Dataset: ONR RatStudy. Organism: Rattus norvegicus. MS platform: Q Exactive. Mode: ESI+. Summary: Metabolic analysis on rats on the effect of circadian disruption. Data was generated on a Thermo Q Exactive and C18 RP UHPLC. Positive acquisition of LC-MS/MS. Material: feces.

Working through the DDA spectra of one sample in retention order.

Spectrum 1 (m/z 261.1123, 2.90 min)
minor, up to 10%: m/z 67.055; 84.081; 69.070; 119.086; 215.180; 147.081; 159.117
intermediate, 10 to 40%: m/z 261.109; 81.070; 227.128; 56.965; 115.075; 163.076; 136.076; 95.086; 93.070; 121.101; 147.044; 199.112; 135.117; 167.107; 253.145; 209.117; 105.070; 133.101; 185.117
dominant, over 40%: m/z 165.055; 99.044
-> The ion is C15H17O4+.
Peak assignments: m/z 67.055 C5H7+; m/z 69.070 C5H9+; m/z 81.070 C6H9+; m/z 93.070 C7H9+; m/z 95.086 C7H11+; m/z 99.044 C5H7O2+; m/z 105.070 C8H9+; m/z 115.075 C6H11O2+; m/z 119.086 C9H11+; m/z 121.101 C9H13+; m/z 133.101 C10H13+; m/z 147.044 C9H7O2+; m/z 147.081 C10H11O+; m/z 159.117 C12H15+; m/z 163.076 C10H11O2+ loss of C5H6O2; m/z 165.055 C9H9O3+ loss of C6H8O; m/z 199.112 C14H15O+ loss of CH2O3

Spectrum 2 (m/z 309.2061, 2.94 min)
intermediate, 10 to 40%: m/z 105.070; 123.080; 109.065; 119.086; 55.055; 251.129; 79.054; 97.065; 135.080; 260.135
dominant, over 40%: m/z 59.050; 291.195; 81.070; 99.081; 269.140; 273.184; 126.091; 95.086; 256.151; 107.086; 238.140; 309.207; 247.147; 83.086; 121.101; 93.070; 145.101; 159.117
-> The ion is C18H29O4+.
Peak assignments: m/z 55.055 C4H7+; m/z 59.050 C3H7O+; m/z 79.054 C6H7+; m/z 81.070 C6H9+; m/z 83.086 C6H11+; m/z 93.070 C7H9+; m/z 95.086 C7H11+; m/z 97.065 C6H9O+; m/z 99.081 C6H11O+; m/z 105.070 C8H9+; m/z 107.086 C8H11+; m/z 109.065 C7H9O+; m/z 119.086 C9H11+; m/z 121.101 C9H13+; m/z 123.080 C8H11O+; m/z 135.080 C9H11O+; m/z 145.101 C11H13+; m/z 159.117 C12H15+; m/z 251.129 C14H19O4+ loss of C4H10; m/z 273.184 C18H25O2+ loss of 2 H2O; m/z 291.195 C18H27O3+ loss of H2O; m/z 309.207 C18H29O4+ precursor

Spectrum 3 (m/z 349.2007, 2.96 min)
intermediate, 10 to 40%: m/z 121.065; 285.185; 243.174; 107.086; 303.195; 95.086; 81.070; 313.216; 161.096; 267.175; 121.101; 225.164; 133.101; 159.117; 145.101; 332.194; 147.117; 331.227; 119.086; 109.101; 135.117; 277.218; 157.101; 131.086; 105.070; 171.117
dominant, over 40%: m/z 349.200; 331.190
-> The ion is C20H29O5+.
Peak assignments: m/z 81.070 C6H9+; m/z 95.086 C7H11+; m/z 105.070 C8H9+; m/z 107.086 C8H11+; m/z 109.101 C8H13+; m/z 119.086 C9H11+; m/z 121.065 C8H9O+; m/z 121.101 C9H13+; m/z 131.086 C10H11+; m/z 133.101 C10H13+; m/z 135.117 C10H15+; m/z 145.101 C11H13+; m/z 147.117 C11H15+; m/z 157.101 C12H13+; m/z 159.117 C12H15+; m/z 161.096 C11H13O+; m/z 171.117 C13H15+; m/z 225.164 C17H21+; m/z 243.174 C17H23O+; m/z 267.175 C19H23O+ loss of CH6O4; m/z 277.218 C18H29O2+ loss of C2O3; m/z 285.185 C19H25O2+ loss of CH2O2 + H2O; m/z 303.195 C19H27O3+ loss of CH2O2; m/z 331.190 C20H27O4+ loss of H2O; m/z 349.200 C20H29O5+ precursor

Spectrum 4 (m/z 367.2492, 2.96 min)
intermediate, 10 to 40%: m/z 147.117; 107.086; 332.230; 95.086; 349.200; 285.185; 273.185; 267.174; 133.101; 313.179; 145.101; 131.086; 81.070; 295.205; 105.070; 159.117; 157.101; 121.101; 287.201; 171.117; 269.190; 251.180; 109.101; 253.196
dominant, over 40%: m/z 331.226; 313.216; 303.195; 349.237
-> Likely formula C21H34O5 ([M+H]+, ion C21H35O5+). Class: Steroids and steroid derivatives.
Peak assignments: m/z 81.070 C6H9+; m/z 95.086 C7H11+; m/z 105.070 C8H9+; m/z 107.086 C8H11+; m/z 109.101 C8H13+; m/z 121.101 C9H13+; m/z 131.086 C10H11+; m/z 133.101 C10H13+; m/z 145.101 C11H13+; m/z 147.117 C11H15+; m/z 157.101 C12H13+; m/z 159.117 C12H15+; m/z 171.117 C13H15+; m/z 251.180 C19H23+; m/z 253.196 C19H25+; m/z 267.174 C19H23O+; m/z 269.190 C19H25O+ loss of C2H10O4; m/z 273.185 C18H25O2+ loss of C3H10O3; m/z 285.185 C19H25O2+ loss of C2H10O3; m/z 287.201 C19H27O2+ loss of C2H8O3; m/z 295.205 C21H27O+ loss of H8O4; m/z 303.195 C19H27O3+ loss of C2H8O2; m/z 313.216 C21H29O2+ loss of 3 H2O; m/z 331.226 C21H31O3+ loss of 2 H2O; m/z 349.237 C21H33O4+ loss of H2O
Ranked candidates for C21H34O5 [M+H]+: Cortolone, CC12CCC(O)CC1CCC1C2C(=O)CC2(C)C1CCC2(O)C(O)CO 0.36; CC12CC(=O)C3C(CCC4C(O)C(O)CCC43C)C1CCC2C(O)CO (in silico) 0.03; none of these 0.61

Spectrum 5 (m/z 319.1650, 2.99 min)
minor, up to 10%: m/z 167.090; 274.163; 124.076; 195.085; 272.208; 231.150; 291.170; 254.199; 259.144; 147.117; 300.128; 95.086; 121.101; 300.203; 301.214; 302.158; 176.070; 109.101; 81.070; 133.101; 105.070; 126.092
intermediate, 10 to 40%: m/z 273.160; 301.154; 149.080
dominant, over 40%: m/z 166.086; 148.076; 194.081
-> Likely formula C17H22N2O4 ([M+H]+, ion C17H23N2O4+).
Peak assignments: m/z 124.076 C7H10NO+; m/z 148.076 C9H10NO+; m/z 166.086 C9H12NO2+; m/z 194.081 C10H12NO3+; m/z 231.150 C14H19N2O+ loss of C3H4O3; m/z 273.160 C16H21N2O2+ loss of CH2O2; m/z 291.170 C16H23N2O3+ loss of CO; m/z 301.154 C17H21N2O3+ loss of H2O

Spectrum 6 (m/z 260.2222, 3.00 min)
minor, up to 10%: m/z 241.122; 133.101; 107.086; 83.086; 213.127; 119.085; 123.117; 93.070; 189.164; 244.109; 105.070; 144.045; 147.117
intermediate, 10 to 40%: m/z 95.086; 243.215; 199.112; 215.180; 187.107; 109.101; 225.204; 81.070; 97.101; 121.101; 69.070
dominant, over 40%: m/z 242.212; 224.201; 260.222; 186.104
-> Likely formula C14H29NO3 ([M+H]+, ion C14H30NO3+).
Peak assignments: m/z 69.070 C5H9+; m/z 81.070 C6H9+; m/z 83.086 C6H11+; m/z 93.070 C7H9+; m/z 95.086 C7H11+; m/z 97.101 C7H13+; m/z 105.070 C8H9+; m/z 107.086 C8H11+; m/z 109.101 C8H13+; m/z 119.085 C9H11+; m/z 121.101 C9H13+; m/z 123.117 C9H15+; m/z 133.101 C10H13+; m/z 147.117 C11H15+; m/z 189.164 C14H21+ loss of H9NO3; m/z 224.201 C14H26NO+ loss of 2 H2O; m/z 242.212 C14H28NO2+ loss of H2O; m/z 260.222 C14H30NO3+ precursor

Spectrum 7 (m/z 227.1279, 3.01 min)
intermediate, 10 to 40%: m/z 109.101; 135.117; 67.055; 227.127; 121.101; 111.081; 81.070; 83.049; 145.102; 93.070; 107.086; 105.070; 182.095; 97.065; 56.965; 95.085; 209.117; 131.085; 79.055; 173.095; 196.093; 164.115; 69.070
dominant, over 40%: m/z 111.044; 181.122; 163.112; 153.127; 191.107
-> Likely formula C12H18O4 ([M+H]+, ion C12H19O4+).
Peak assignments: m/z 67.055 C5H7+; m/z 69.070 C5H9+; m/z 79.055 C6H7+; m/z 81.070 C6H9+; m/z 83.049 C5H7O+; m/z 93.070 C7H9+; m/z 95.085 C7H11+; m/z 97.065 C6H9O+; m/z 105.070 C8H9+; m/z 107.086 C8H11+; m/z 109.101 C8H13+; m/z 111.044 C6H7O2+; m/z 111.081 C7H11O+; m/z 121.101 C9H13+; m/z 131.085 C10H11+ loss of C2H8O4; m/z 135.117 C10H15+ loss of C2H4O4; m/z 145.102 C11H13+ loss of CH6O4; m/z 153.127 C10H17O+ loss of C2H2O3; m/z 163.112 C11H15O+ loss of CH2O2 + H2O; m/z 173.095 C12H13O+ loss of 3 H2O; m/z 181.122 C11H17O2+ loss of CH2O2; m/z 182.095 C10H14O3+•; m/z 191.107 C12H15O2+ loss of 2 H2O; m/z 209.117 C12H17O3+ loss of H2O; m/z 227.127 C12H19O4+ precursor

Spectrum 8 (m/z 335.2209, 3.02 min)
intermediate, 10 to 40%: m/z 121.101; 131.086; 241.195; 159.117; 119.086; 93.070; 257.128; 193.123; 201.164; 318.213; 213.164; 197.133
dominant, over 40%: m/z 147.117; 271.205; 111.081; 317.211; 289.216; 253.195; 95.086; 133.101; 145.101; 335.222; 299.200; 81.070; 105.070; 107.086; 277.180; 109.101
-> The ion is C20H31O4+.
Peak assignments: m/z 81.070 C6H9+; m/z 93.070 C7H9+; m/z 95.086 C7H11+; m/z 105.070 C8H9+; m/z 107.086 C8H11+; m/z 109.101 C8H13+; m/z 111.081 C7H11O+; m/z 119.086 C9H11+; m/z 121.101 C9H13+; m/z 131.086 C10H11+; m/z 133.101 C10H13+; m/z 145.101 C11H13+; m/z 147.117 C11H15+; m/z 159.117 C12H15+; m/z 193.123 C12H17O2+; m/z 201.164 C15H21+; m/z 213.164 C16H21+; m/z 241.195 C18H25+ loss of C2H6O4; m/z 253.195 C19H25+ loss of CH6O4; m/z 271.205 C19H27O+ loss of CH2O2 + H2O; m/z 277.180 C17H25O3+ loss of C3H6O; m/z 289.216 C19H29O2+ loss of CH2O2; m/z 299.200 C20H27O2+ loss of 2 H2O; m/z 317.211 C20H29O3+ loss of H2O; m/z 335.222 C20H31O4+ precursor

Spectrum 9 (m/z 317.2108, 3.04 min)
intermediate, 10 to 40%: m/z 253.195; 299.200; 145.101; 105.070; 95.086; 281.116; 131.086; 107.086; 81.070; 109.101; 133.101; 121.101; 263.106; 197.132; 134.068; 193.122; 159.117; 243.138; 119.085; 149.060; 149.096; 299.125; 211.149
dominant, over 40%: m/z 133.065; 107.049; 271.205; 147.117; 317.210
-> The ion is C20H29O3+. May be an in-source fragment of 8.
Peak assignments: m/z 81.070 C6H9+; m/z 95.086 C7H11+; m/z 105.070 C8H9+; m/z 107.049 C7H7O+; m/z 107.086 C8H11+; m/z 109.101 C8H13+; m/z 119.085 C9H11+; m/z 121.101 C9H13+; m/z 131.086 C10H11+; m/z 133.065 C9H9O+; m/z 133.101 C10H13+; m/z 145.101 C11H13+; m/z 147.117 C11H15+; m/z 149.060 C9H9O2+; m/z 149.096 C10H13O+; m/z 159.117 C12H15+; m/z 193.122 C12H17O2+; m/z 197.132 C15H17+; m/z 211.149 C16H19+; m/z 243.138 C16H19O2+ loss of C4H10O; m/z 253.195 C19H25+ loss of CH2O2 + H2O; m/z 271.205 C19H27O+ loss of CH2O2; m/z 299.200 C20H27O2+ loss of H2O; m/z 317.210 C20H29O3+ precursor

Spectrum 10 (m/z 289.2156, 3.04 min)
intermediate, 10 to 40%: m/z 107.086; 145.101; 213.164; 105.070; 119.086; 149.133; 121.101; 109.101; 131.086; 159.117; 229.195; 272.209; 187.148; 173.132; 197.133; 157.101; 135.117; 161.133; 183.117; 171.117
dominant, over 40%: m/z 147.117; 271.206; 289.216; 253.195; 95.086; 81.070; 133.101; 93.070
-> The ion is C19H29O2+.
Peak assignments: m/z 81.070 C6H9+; m/z 93.070 C7H9+; m/z 95.086 C7H11+; m/z 105.070 C8H9+; m/z 107.086 C8H11+; m/z 109.101 C8H13+; m/z 119.086 C9H11+; m/z 121.101 C9H13+; m/z 131.086 C10H11+; m/z 133.101 C10H13+; m/z 135.117 C10H15+; m/z 145.101 C11H13+; m/z 147.117 C11H15+; m/z 149.133 C11H17+; m/z 157.101 C12H13+; m/z 159.117 C12H15+; m/z 161.133 C12H17+; m/z 171.117 C13H15+; m/z 173.132 C13H17+; m/z 187.148 C14H19+; m/z 213.164 C16H21+ loss of C3H8O2; m/z 229.195 C17H25+ loss of C2H4O2; m/z 253.195 C19H25+ loss of 2 H2O; m/z 271.206 C19H27O+ loss of H2O; m/z 289.216 C19H29O2+ precursor

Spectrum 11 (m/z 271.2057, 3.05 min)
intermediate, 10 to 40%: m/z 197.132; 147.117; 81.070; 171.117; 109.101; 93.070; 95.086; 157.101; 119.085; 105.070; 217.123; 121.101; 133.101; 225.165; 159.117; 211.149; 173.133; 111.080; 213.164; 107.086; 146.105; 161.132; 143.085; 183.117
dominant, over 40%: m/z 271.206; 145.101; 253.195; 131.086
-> The ion is C19H27O+.
Peak assignments: m/z 81.070 C6H9+; m/z 93.070 C7H9+; m/z 95.086 C7H11+; m/z 105.070 C8H9+; m/z 107.086 C8H11+; m/z 109.101 C8H13+; m/z 111.080 C7H11O+; m/z 119.085 C9H11+; m/z 121.101 C9H13+; m/z 131.086 C10H11+; m/z 133.101 C10H13+; m/z 143.085 C11H11+; m/z 145.101 C11H13+; m/z 147.117 C11H15+; m/z 157.101 C12H13+; m/z 159.117 C12H15+; m/z 161.132 C12H17+; m/z 171.117 C13H15+; m/z 173.133 C13H17+ loss of C6H10O; m/z 183.117 C14H15+ loss of C5H12O; m/z 197.132 C15H17+ loss of C4H10O; m/z 211.149 C16H19+ loss of C3H8O; m/z 213.164 C16H21+ loss of C3H6O; m/z 225.165 C17H21+ loss of C2H6O; m/z 253.195 C19H25+ loss of H2O; m/z 271.206 C19H27O+ precursor

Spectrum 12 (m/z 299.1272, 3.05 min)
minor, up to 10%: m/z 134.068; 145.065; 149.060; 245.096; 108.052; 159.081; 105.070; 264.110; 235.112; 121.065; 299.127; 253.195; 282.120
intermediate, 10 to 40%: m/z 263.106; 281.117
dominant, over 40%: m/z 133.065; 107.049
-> [M+H]+ of Enterolactone (C18H18O4); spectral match. O=C1OCC(Cc2cccc(O)c2)C1Cc1cccc(O)c1. Compound class: Lignans, neolignans and related compounds / Furanoid lignans.
Peak assignments: m/z 105.070 C8H9+; m/z 107.049 C7H7O+ from *Cc1cccc(O)c1; m/z 121.065 C8H9O+; m/z 133.065 C9H9O+; m/z 145.065 C10H9O+; m/z 149.060 C9H9O2+; m/z 159.081 C11H11O+; m/z 235.112 C17H15O+ loss of CH2O2 + H2O; m/z 245.096 C18H13O+ loss of 3 H2O; m/z 263.106 C18H15O2+ loss of 2 H2O; m/z 281.117 C18H17O3+ loss of H2O; m/z 299.127 C18H19O4+ precursor

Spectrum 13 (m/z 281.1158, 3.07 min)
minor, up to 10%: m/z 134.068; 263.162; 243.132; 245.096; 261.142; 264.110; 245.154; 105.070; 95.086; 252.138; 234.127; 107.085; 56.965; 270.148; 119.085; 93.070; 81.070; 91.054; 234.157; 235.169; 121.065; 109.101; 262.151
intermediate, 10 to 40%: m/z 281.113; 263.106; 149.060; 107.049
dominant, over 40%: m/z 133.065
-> The ion is C18H17O3+. Class: Furanoid lignans.
Peak assignments: m/z 95.086 C7H11+; m/z 105.070 C8H9+; m/z 107.049 C7H7O+; m/z 133.065 C9H9O+; m/z 149.060 C9H9O2+; m/z 245.096 C18H13O+ loss of 2 H2O; m/z 263.106 C18H15O2+ loss of H2O

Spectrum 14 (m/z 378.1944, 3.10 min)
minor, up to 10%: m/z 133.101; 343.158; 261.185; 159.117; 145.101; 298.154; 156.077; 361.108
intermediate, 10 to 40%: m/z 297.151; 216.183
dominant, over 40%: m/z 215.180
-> No annotation.

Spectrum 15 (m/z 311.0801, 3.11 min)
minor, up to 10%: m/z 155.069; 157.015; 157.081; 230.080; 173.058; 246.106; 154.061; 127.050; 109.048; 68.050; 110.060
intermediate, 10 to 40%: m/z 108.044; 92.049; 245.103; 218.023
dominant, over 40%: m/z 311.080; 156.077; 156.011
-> Level 2: Sulfadimethoxine | C12H14N4O4S | [M+H]+ | COc1cc(NS(=O)(=O)c2ccc(N)cc2)nc(OC)n1 Could also be Sulfadoxine (COc1ncnc(NS(=O)(=O)c2ccc(N)cc2)c1OC). (Benzenoids > Benzene and substituted derivatives).
Peak assignments: m/z 92.049 C6H6N+; m/z 108.044 C6H6NO+; m/z 110.060 C6H8NO+; m/z 127.050 C5H7N2O2+; m/z 154.061 C6H8N3O2+; m/z 156.011 C6H6NO2S+; m/z 156.077 C6H10N3O2+; m/z 218.023 C6H8N3O4S+ loss of C6H7N; m/z 245.103 C12H13N4O2+ loss of H2O2S; m/z 311.080 C12H15N4O4S+ precursor

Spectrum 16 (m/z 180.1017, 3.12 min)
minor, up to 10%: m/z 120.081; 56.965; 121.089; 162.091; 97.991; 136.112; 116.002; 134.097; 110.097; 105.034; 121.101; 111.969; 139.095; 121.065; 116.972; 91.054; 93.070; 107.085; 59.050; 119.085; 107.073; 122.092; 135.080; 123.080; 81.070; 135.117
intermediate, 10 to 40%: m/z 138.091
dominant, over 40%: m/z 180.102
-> The ion is C10H14NO2+.
Peak assignments: m/z 59.050 C3H7O+; m/z 81.070 C6H9+ loss of C4H5NO2; m/z 91.054 C7H7+ loss of C3H7NO2; m/z 93.070 C7H9+ loss of C3H5NO2; m/z 105.034 C7H5O+ loss of C3H9NO; m/z 107.085 C8H11+ loss of C2H3NO2; m/z 110.097 C7H12N+ loss of C3H2O2; m/z 119.085 C9H11+ loss of CH3NO2; m/z 120.081 C8H10N+ loss of C2H4O2; m/z 121.065 C8H9O+ loss of C2H5NO; m/z 121.089 C8H11N+•; m/z 121.101 C9H13+ loss of CHNO2; m/z 123.080 C8H11O+ loss of C2H3NO; m/z 134.097 C9H12N+ loss of CH2O2; m/z 135.080 C9H11O+ loss of CH3NO; m/z 136.112 C9H14N+ loss of CO2; m/z 138.091 C8H12NO+ loss of C2H2O; m/z 162.091 C10H12NO+ loss of H2O; m/z 180.102 C10H14NO2+ precursor

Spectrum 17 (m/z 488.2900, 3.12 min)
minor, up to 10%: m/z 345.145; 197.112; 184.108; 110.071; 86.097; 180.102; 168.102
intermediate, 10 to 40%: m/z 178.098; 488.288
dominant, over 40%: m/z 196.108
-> No annotation.

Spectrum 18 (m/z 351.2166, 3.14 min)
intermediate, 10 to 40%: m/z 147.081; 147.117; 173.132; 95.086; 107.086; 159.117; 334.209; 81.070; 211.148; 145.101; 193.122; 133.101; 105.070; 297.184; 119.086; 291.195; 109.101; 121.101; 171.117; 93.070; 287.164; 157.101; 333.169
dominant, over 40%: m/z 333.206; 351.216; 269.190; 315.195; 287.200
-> The ion is C20H31O5+.
Peak assignments: m/z 81.070 C6H9+; m/z 93.070 C7H9+; m/z 95.086 C7H11+; m/z 105.070 C8H9+; m/z 107.086 C8H11+; m/z 109.101 C8H13+; m/z 119.086 C9H11+; m/z 121.101 C9H13+; m/z 133.101 C10H13+; m/z 145.101 C11H13+; m/z 147.081 C10H11O+; m/z 147.117 C11H15+; m/z 157.101 C12H13+; m/z 159.117 C12H15+; m/z 171.117 C13H15+; m/z 173.132 C13H17+; m/z 193.122 C12H17O2+; m/z 269.190 C19H25O+ loss of CH6O4; m/z 287.164 C18H23O3+ loss of C2H8O2; m/z 287.200 C19H27O2+ loss of CH2O2 + H2O; m/z 291.195 C18H27O3+ loss of C2H4O2; m/z 297.184 C20H25O2+ loss of 3 H2O; m/z 315.195 C20H27O3+ loss of 2 H2O; m/z 333.206 C20H29O4+ loss of H2O; m/z 351.216 C20H31O5+ precursor

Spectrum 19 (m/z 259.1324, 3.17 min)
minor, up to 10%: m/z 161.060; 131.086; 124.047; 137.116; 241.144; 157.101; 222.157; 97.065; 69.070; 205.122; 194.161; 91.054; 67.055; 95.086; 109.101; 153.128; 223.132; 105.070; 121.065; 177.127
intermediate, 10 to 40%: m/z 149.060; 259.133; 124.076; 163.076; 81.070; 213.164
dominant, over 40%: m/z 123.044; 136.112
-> The ion is C16H19O3+.
Peak assignments: m/z 67.055 C5H7+; m/z 69.070 C5H9+; m/z 81.070 C6H9+; m/z 91.054 C7H7+; m/z 95.086 C7H11+; m/z 97.065 C6H9O+; m/z 105.070 C8H9+; m/z 109.101 C8H13+; m/z 121.065 C8H9O+; m/z 123.044 C7H7O2+; m/z 131.086 C10H11+; m/z 149.060 C9H9O2+; m/z 157.101 C12H13+; m/z 161.060 C10H9O2+ loss of C6H10O; m/z 163.076 C10H11O2+ loss of C6H8O; m/z 177.127 C12H17O+ loss of C4H2O2; m/z 205.122 C13H17O2+ loss of C3H2O; m/z 259.133 C16H19O3+ precursor

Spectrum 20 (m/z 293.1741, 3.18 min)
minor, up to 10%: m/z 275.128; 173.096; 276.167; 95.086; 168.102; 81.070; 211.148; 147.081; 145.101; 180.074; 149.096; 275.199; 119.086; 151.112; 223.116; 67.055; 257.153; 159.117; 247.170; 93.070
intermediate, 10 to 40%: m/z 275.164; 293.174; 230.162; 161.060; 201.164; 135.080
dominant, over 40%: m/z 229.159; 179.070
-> Best ion formula, uncertain: C17H25O4+.
Peak assignments: m/z 67.055 C5H7+; m/z 81.070 C6H9+; m/z 95.086 C7H11+; m/z 119.086 C9H11+; m/z 135.080 C9H11O+; m/z 145.101 C11H13+; m/z 147.081 C10H11O+; m/z 149.096 C10H13O+; m/z 151.112 C10H15O+; m/z 161.060 C10H9O2+; m/z 173.096 C12H13O+; m/z 179.070 C10H11O3+; m/z 201.164 C15H21+ loss of C2H4O4; m/z 211.148 C16H19+ loss of CH6O4; m/z 229.159 C16H21O+ loss of CH2O2 + H2O; m/z 257.153 C17H21O2+ loss of 2 H2O; m/z 275.164 C17H23O3+ loss of H2O; m/z 293.174 C17H25O4+ precursor

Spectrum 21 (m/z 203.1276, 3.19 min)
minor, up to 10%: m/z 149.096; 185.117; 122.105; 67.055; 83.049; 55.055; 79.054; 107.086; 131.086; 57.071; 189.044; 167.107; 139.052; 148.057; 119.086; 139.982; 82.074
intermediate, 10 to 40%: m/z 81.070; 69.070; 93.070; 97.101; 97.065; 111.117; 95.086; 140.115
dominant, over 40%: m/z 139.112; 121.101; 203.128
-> Neutral formula C10H18O4 ([M+H]+); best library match Sebacic acid, SMILES O=C(O)CCCCCCCCC(=O)O. Shorthand FA 10:1;O2. Class: Fatty Acyls.
Peak assignments: m/z 55.055 C4H7+; m/z 67.055 C5H7+; m/z 69.070 C5H9+; m/z 79.054 C6H7+; m/z 81.070 C6H9+; m/z 83.049 C5H7O+; m/z 93.070 C7H9+; m/z 95.086 C7H11+; m/z 97.065 C6H9O+; m/z 97.101 C7H13+; m/z 107.086 C8H11+ loss of C2H8O4; m/z 111.117 C8H15+ loss of C2H4O4; m/z 121.101 C9H13+ loss of CH6O4; m/z 131.086 C10H11+ loss of H8O4; m/z 139.112 C9H15O+ loss of CH2O2 + H2O; m/z 149.096 C10H13O+ loss of 3 H2O; m/z 203.128 C10H19O4+ precursor

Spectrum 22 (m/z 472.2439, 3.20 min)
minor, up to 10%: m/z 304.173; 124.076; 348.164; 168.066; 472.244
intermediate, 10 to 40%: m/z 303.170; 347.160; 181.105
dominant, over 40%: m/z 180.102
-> Unassigned.
